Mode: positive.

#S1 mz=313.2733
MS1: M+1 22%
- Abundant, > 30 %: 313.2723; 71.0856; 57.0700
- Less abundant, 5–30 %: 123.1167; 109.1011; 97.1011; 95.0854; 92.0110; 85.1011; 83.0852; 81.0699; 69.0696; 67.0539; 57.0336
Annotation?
The ion is C19H37O3+. Class: Glycerolipids. (p = 1.00). Eluted at 21.4 min. CE 30.
Fragment ions: 313.2723: C19H37O3+ precursor | 123.1167: C9H15+ | 109.1011: C8H13+ | 97.1011: C7H13+ | 95.0854: C7H11+ | 85.1011: C6H13+ | 83.0852: C6H11+ | 81.0699: C6H9+ | 71.0856: C5H11+ | 69.0696: C5H9+ | 67.0539: C5H7+ | 57.0700: C4H9+ | 57.0336: C3H5O+

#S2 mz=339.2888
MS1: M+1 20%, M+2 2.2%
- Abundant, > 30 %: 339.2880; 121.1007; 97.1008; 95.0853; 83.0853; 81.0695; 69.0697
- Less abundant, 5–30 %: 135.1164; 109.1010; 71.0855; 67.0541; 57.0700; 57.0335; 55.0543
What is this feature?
The ion is C21H39O3+. Class: Glycerolipids. Possibly formed in the source. (p = 1.00). Eluted at 21.5 min. CE 30.
Fragment ions: 339.2880: C21H39O3+ precursor | 135.1164: C10H15+ | 121.1007: C9H13+ | 109.1010: C8H13+ | 97.1008: C7H13+ | 95.0853: C7H11+ | 83.0853: C6H11+ | 81.0695: C6H9+ | 71.0855: C5H11+ | 69.0697: C5H9+ | 67.0541: C5H7+ | 57.0700: C4H9+ | 57.0335: C3H5O+ | 55.0543: C4H7+

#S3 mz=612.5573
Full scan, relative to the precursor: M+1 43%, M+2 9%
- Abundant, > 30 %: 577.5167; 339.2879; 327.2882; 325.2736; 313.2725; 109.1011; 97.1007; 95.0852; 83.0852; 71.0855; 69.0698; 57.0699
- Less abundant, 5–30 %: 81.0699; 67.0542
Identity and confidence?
Level 3: DG 34:1 | C37H70O5 | [M+NH4]+. Eluted at 21.4 min. CE 30.
Fragment ions: 577.5167: C37H69O4+ | 339.2879: C21H39O3+ | 327.2882: C20H39O3+ | 325.2736: C20H37O3+ | 313.2725: C19H37O3+ | 109.1011: C8H13+ | 97.1007: C7H13+ | 95.0852: C7H11+ | 83.0852: C6H11+ | 81.0699: C6H9+ | 71.0855: C5H11+ | 69.0698: C5H9+ | 67.0542: C5H7+ | 57.0699: C4H9+

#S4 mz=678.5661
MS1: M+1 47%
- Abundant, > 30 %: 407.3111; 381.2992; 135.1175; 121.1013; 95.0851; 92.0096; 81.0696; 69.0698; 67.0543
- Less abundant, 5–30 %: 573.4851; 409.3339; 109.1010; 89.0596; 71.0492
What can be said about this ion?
The ion is C41H76NO6+. (p = 0.94). Eluted at 21.5 min. CE 30.
Fragment ions: 573.4851: C37H65O4+ | 381.2992: C23H41O4+ | 121.1013: C9H13+ | 109.1010: C8H13+ | 95.0851: C7H11+ | 81.0696: C6H9+ | 71.0492: C4H7O+ | 69.0698: C5H9+ | 67.0543: C5H7+

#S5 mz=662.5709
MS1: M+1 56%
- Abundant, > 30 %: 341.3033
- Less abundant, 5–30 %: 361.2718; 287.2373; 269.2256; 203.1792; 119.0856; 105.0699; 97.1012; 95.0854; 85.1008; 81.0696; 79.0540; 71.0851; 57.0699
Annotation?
C41H72O5, [M+NH4]+: DG 18:0_20:4 or an isomer (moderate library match). (diacylglycerol). Eluted at 21.7 min. CE 30.
Fragment ions: 361.2718: C23H37O3+ | 341.3033: C21H41O3+ | 269.2256: C20H29+ | 203.1792: C15H23+ | 119.0856: C9H11+ | 105.0699: C8H9+ | 97.1012: C7H13+ | 95.0854: C7H11+

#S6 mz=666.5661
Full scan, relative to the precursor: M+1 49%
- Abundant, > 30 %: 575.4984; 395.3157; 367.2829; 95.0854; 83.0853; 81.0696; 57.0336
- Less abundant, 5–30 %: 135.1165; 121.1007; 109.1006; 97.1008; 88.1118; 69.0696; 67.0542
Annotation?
The ion is C40H76NO6+. Class: Glycerolipids. (p = 0.98). Eluted at 21.7 min. CE 30.
Fragment ions: 395.3157: C24H43O4+ | 367.2829: C22H39O4+ | 135.1165: C10H15+ | 121.1007: C9H13+ | 109.1006: C8H13+ | 97.1008: C7H13+ | 95.0854: C7H11+ | 83.0853: C6H11+ | 81.0696: C6H9+ | 69.0696: C5H9+ | 67.0542: C5H7+ | 57.0336: C3H5O+

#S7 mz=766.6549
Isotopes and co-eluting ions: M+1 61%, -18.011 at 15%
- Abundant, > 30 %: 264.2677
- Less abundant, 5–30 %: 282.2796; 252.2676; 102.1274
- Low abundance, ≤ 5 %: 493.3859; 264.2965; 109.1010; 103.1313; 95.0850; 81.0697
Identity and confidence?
C46H88NO7+; most likely C46H89NO8 as [M+H-H2O]+. No structure assigned. (p = 0.94). Eluted at 21.7 min. CE 30.
Fragment ions: 493.3859: C30H53O5+ | 264.2677: C18H34N+ | 252.2676: C17H34N+ | 109.1010: C8H13+ | 102.1274: C6H16N+ | 95.0850: C7H11+

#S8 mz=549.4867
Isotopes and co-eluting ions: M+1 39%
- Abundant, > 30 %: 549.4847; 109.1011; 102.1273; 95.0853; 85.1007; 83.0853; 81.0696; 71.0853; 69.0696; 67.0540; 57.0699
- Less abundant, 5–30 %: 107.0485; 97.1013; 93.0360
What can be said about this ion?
C35H65O4+; most likely C35H66O5 as [M+H-H2O]+. No structure assigned. Class: Glycerolipids. (p = 0.92). Eluted at 21.7 min. CE 30.
Fragment ions: 549.4847: C35H65O4+ precursor | 109.1011: C8H13+ | 107.0485: C7H7O+ | 97.1013: C7H13+ | 95.0853: C7H11+ | 85.1007: C6H13+ | 83.0853: C6H11+ | 81.0696: C6H9+ | 71.0853: C5H11+ | 69.0696: C5H9+ | 67.0540: C5H7+ | 57.0699: C4H9+

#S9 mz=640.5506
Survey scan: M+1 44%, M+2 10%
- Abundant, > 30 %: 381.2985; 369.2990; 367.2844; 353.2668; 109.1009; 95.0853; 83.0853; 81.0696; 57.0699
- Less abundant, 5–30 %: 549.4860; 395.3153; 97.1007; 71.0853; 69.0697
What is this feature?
Ion formula probably C38H74NO6+. Eluted at 21.5 min. CE 30.
Fragment ions: 549.4860: C35H65O4+ | 395.3153: C24H43O4+ | 381.2985: C23H41O4+ | 369.2990: C22H41O4+ | 367.2844: C22H39O4+ | 353.2668: C21H37O4+ | 109.1009: C8H13+ | 97.1007: C7H13+ | 95.0853: C7H11+ | 83.0853: C6H11+ | 81.0696: C6H9+ | 71.0853: C5H11+ | 69.0697: C5H9+ | 57.0699: C4H9+

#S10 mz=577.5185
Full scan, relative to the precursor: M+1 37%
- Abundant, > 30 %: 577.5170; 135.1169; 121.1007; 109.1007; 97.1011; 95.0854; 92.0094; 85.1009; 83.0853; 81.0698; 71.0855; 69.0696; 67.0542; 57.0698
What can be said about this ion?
The ion is C37H69O4+. (p = 1.00). Eluted at 21.6 min. CE 30.
Fragment ions: 577.5170: C37H69O4+ precursor | 135.1169: C10H15+ | 121.1007: C9H13+ | 109.1007: C8H13+ | 97.1011: C7H13+ | 95.0854: C7H11+ | 85.1009: C6H13+ | 83.0853: C6H11+ | 81.0698: C6H9+ | 71.0855: C5H11+ | 69.0696: C5H9+ | 67.0542: C5H7+ | 57.0698: C4H9+

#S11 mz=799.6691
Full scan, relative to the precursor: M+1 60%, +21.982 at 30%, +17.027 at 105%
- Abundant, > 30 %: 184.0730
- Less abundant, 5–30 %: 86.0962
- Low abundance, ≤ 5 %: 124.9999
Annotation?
Lipid: SM 41:2;O2 (C46H91N2O6P, [M+H]+). Eluted at 21.5 min. CE 30.
Fragment ions: 184.0730: C5H15NO4P+ | 86.0962: C5H12N+

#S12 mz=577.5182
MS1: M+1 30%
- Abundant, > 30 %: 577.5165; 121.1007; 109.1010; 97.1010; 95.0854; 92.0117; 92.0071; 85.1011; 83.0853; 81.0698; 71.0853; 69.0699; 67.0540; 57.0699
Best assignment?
The ion is C37H69O4+. Class: Glycerolipids. (p = 1.00). Eluted at 21.4 min. CE 30.
Fragment ions: 577.5165: C37H69O4+ precursor | 121.1007: C9H13+ | 109.1010: C8H13+ | 97.1010: C7H13+ | 95.0854: C7H11+ | 85.1011: C6H13+ | 83.0853: C6H11+ | 81.0698: C6H9+ | 71.0853: C5H11+ | 69.0699: C5H9+ | 67.0540: C5H7+ | 57.0699: C4H9+

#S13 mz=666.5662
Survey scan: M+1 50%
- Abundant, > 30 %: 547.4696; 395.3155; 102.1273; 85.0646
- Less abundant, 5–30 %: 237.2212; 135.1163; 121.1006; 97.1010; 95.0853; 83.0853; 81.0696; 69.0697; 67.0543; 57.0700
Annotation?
The ion is C40H76NO6+. Class: Glycerolipids. (p = 0.98). Eluted at 21.5 min. CE 30.
Fragment ions: 547.4696: C35H63O4+ | 395.3155: C24H43O4+ | 237.2212: C16H29O+ | 135.1163: C10H15+ | 121.1006: C9H13+ | 97.1010: C7H13+ | 95.0853: C7H11+ | 85.0646: C5H9O+ | 83.0853: C6H11+ | 81.0696: C6H9+ | 69.0697: C5H9+ | 67.0543: C5H7+ | 57.0700: C4H9+

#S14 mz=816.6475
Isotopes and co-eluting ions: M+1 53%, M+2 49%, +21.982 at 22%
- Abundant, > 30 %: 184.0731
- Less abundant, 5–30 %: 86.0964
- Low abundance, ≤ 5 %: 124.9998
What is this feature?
[M+H]+ of PC 38:1, C46H90NO8P (rule-based lipid annotation). Eluted at 21.4 min. CE 30.
Fragment ions: 184.0731: C5H15NO4P+ | 86.0964: C5H12N+

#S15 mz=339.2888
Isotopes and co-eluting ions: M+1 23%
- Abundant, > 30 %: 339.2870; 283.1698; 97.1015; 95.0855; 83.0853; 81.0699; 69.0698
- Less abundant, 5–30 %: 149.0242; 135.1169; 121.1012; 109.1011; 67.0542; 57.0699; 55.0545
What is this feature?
The ion is C21H39O3+. Class: Glycerolipids. Possibly formed in the source. (p = 1.00). Eluted at 21.6 min. CE 30.
Fragment ions: 339.2870: C21H39O3+ precursor | 135.1169: C10H15+ | 121.1012: C9H13+ | 109.1011: C8H13+ | 97.1015: C7H13+ | 95.0855: C7H11+ | 83.0853: C6H11+ | 81.0699: C6H9+ | 69.0698: C5H9+ | 67.0542: C5H7+ | 57.0699: C4H9+ | 55.0545: C4H7+

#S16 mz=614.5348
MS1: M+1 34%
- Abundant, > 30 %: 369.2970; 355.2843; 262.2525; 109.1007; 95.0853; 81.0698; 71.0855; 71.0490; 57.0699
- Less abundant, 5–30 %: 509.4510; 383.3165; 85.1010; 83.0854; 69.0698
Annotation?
The ion is C36H72NO6+. Class: Glycerolipids. (p = 1.00). Eluted at 21.4 min. CE 30.
Fragment ions: 355.2843: C21H39O4+ | 262.2525: C18H32N+ | 109.1007: C8H13+ | 95.0853: C7H11+ | 85.1010: C6H13+ | 83.0854: C6H11+ | 81.0698: C6H9+ | 71.0855: C5H11+ | 71.0490: C4H7O+ | 69.0698: C5H9+ | 57.0699: C4H9+

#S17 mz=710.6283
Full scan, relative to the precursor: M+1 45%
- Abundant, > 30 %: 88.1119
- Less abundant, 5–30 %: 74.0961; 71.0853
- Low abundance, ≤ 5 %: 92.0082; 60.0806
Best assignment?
Precursor ion composition C43H84NO6+; no structure assigned. Eluted at 21.7 min. CE 30.
Fragment ions: 71.0853: C5H11+

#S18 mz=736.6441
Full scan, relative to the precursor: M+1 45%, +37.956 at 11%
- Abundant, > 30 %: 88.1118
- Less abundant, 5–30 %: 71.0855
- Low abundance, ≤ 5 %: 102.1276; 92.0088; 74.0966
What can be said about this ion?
Formula only (level 4): ion C45H86NO6+; adduct uncertain. Eluted at 21.5 min. CE 30.
Fragment ions: 71.0855: C5H11+

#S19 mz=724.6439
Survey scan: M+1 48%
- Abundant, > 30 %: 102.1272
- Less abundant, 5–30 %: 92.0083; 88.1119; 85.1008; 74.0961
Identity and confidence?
Level 4: C44H86NO6+. Eluted at 21.7 min. CE 30.
Fragment ions: 85.1008: C6H13+

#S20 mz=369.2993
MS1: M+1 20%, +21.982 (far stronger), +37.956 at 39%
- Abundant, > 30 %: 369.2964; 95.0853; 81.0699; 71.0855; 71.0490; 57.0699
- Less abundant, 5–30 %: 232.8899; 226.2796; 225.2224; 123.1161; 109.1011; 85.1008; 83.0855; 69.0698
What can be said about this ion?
No annotation. Eluted at 21.6 min. CE 30.

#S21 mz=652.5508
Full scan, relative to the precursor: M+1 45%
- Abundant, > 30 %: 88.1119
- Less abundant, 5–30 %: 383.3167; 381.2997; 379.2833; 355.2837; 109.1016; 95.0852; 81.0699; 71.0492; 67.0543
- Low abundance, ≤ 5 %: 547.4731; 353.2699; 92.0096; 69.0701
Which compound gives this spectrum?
The ion is C39H74NO6+. (p = 0.96). Eluted at 21.5 min. CE 30.
Fragment ions: 381.2997: C23H41O4+ | 379.2833: C23H39O4+ | 355.2837: C21H39O4+ | 109.1016: C8H13+ | 95.0852: C7H11+ | 81.0699: C6H9+ | 71.0492: C4H7O+ | 69.0701: C5H9+ | 67.0543: C5H7+

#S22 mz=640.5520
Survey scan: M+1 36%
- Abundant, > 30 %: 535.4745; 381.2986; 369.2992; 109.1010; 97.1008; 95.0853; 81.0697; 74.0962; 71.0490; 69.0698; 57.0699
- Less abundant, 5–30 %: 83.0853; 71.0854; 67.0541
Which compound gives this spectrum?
The ion is C38H74NO6+. Class: Glycerolipids. (p = 0.93). Eluted at 21.4 min. CE 30.
Fragment ions: 535.4745: C37H61NO+• | 381.2986: C23H41O4+ | 369.2992: C22H41O4+ | 109.1010: C8H13+ | 97.1008: C7H13+ | 95.0853: C7H11+ | 83.0853: C6H11+ | 81.0697: C6H9+ | 71.0854: C5H11+ | 71.0490: C4H7O+ | 69.0698: C5H9+ | 67.0541: C5H7+ | 57.0699: C4H9+

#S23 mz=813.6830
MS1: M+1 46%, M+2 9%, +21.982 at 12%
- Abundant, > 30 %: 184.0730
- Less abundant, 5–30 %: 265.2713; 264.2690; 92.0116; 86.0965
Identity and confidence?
sphingomyelin; SM 42:2;O2; C47H93N2O6P; [M+H]+. Eluted at 21.4 min. CE 30.
Fragment ions: 184.0730: C5H15NO4P+ | 86.0965: C5H12N+

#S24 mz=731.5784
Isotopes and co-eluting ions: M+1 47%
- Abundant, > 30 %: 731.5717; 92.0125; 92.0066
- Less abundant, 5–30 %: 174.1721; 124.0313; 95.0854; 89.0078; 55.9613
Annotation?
No confident match or formula. Eluted at 21.6 min. CE 30.

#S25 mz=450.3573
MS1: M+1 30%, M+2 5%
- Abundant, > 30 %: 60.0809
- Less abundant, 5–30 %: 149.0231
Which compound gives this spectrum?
The ion is C27H48NO4+. (p = 0.97). Eluted at 21.4 min. CE 30.
Fragment ions: 149.0231: C8H5O3+ | 60.0809: C3H10N+

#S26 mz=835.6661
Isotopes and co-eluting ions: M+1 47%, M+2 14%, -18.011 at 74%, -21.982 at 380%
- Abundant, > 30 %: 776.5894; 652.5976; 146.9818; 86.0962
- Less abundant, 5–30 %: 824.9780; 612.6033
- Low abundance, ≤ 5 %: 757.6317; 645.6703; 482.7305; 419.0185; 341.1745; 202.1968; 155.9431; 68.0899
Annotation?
[M+Na]+ of SM 42:2;O2, C47H93N2O6P. (p = 0.95). Eluted at 21.4 min. CE 30.
Fragment ions: 776.5894: C44H84NNaO6P+ | 652.5976: C42H79NNaO2+ | 612.6033: C40H79NNaO+ | 146.9818: C2H5NaO4P+ | 86.0962: C5H12N+

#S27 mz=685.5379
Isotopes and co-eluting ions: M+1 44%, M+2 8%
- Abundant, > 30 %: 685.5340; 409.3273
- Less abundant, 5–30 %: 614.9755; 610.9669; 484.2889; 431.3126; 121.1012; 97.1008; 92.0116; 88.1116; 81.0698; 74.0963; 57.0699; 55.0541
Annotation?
Ion formula probably C41H74NaO6+. Eluted at 21.7 min. CE 30.
Fragment ions: 685.5340: C41H74NaO6+ precursor | 431.3126: C25H44NaO4+ | 409.3273: C23H46NaO4+ | 121.1012: C9H13+ | 97.1008: C7H13+ | 81.0698: C6H9+ | 57.0699: C4H9+ | 55.0541: C4H7+

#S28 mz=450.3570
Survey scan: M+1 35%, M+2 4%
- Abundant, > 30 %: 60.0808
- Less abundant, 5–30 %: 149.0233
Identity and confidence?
The ion is C27H48NO4+. (p = 0.97). Eluted at 21.7 min. CE 30.
Fragment ions: 149.0233: C8H5O3+ | 60.0808: C3H10N+

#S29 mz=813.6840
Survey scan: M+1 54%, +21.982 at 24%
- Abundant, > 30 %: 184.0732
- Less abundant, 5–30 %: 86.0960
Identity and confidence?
Fragments are those of a sphingomyelin. Mass fits SM 42:2;O2, C47H93N2O6P, as [M+H]+. Eluted at 21.6 min. CE 30.
Fragment ions: 184.0732: C5H15NO4P+ | 86.0960: C5H12N+

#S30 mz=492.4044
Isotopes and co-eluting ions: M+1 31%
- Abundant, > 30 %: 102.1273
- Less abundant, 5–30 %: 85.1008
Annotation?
Ion formula probably C30H54NO4+. (p = 0.81). Eluted at 21.4 min. CE 30.
Fragment ions: 85.1008: C6H13+

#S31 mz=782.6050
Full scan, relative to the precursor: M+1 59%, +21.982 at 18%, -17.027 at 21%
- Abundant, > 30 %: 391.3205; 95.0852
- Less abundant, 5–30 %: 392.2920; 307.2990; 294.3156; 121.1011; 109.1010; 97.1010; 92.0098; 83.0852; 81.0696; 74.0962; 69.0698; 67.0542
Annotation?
The ion is C45H85NO7P+. Class: Glycerophospholipids. (p = 0.99). Eluted at 21.7 min. CE 30.
Fragment ions: 392.2920: C20H43NO4P+ | 391.3205: C25H43O3+ | 307.2990: C21H39O+ | 294.3156: C20H40N+ | 121.1011: C9H13+ | 109.1010: C8H13+ | 97.1010: C7H13+ | 95.0852: C7H11+ | 83.0852: C6H11+ | 81.0696: C6H9+ | 74.0962: C4H12N+ | 69.0698: C5H9+ | 67.0542: C5H7+

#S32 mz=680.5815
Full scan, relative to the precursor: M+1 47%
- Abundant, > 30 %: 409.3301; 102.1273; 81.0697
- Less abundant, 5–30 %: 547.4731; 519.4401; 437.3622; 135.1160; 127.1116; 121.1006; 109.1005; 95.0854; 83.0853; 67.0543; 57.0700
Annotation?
The ion is C41H78NO6+. Class: Glycerolipids. (p = 1.00). Eluted at 21.7 min. CE 30.
Fragment ions: 547.4731: C38H61NO+• | 519.4401: C33H59O4+ | 437.3622: C27H49O4+ | 409.3301: C25H45O4+ | 135.1160: C10H15+ | 127.1116: C8H15O+ | 121.1006: C9H13+ | 109.1005: C8H13+ | 95.0854: C7H11+ | 83.0853: C6H11+ | 81.0697: C6H9+ | 67.0543: C5H7+ | 57.0700: C4H9+

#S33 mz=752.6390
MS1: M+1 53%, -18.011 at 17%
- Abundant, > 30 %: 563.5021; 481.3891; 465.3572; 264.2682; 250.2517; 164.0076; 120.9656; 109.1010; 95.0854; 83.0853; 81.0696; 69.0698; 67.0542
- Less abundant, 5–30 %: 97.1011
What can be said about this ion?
Ion formula probably C45H86NO7+. (p = 0.51). Eluted at 21.5 min. CE 30.
Fragment ions: 563.5021: C36H67O4+ | 481.3891: C29H53O5+ | 465.3572: C28H49O5+ | 264.2682: C18H34N+ | 250.2517: C17H32N+ | 109.1010: C8H13+ | 97.1011: C7H13+ | 95.0854: C7H11+ | 83.0853: C6H11+ | 81.0696: C6H9+ | 69.0698: C5H9+ | 67.0542: C5H7+

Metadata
Species: Mus musculus
MS platform: Thermo Q Exactive Orbitrap
Preparation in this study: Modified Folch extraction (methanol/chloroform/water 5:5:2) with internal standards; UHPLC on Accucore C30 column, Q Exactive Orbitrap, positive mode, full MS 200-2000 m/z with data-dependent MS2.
Time: 96 h
Treatment: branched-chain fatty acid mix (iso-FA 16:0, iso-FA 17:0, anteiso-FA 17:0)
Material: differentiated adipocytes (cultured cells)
Genotype: wild type
Dose: 100 uM
Strain: 3T3-L1
Data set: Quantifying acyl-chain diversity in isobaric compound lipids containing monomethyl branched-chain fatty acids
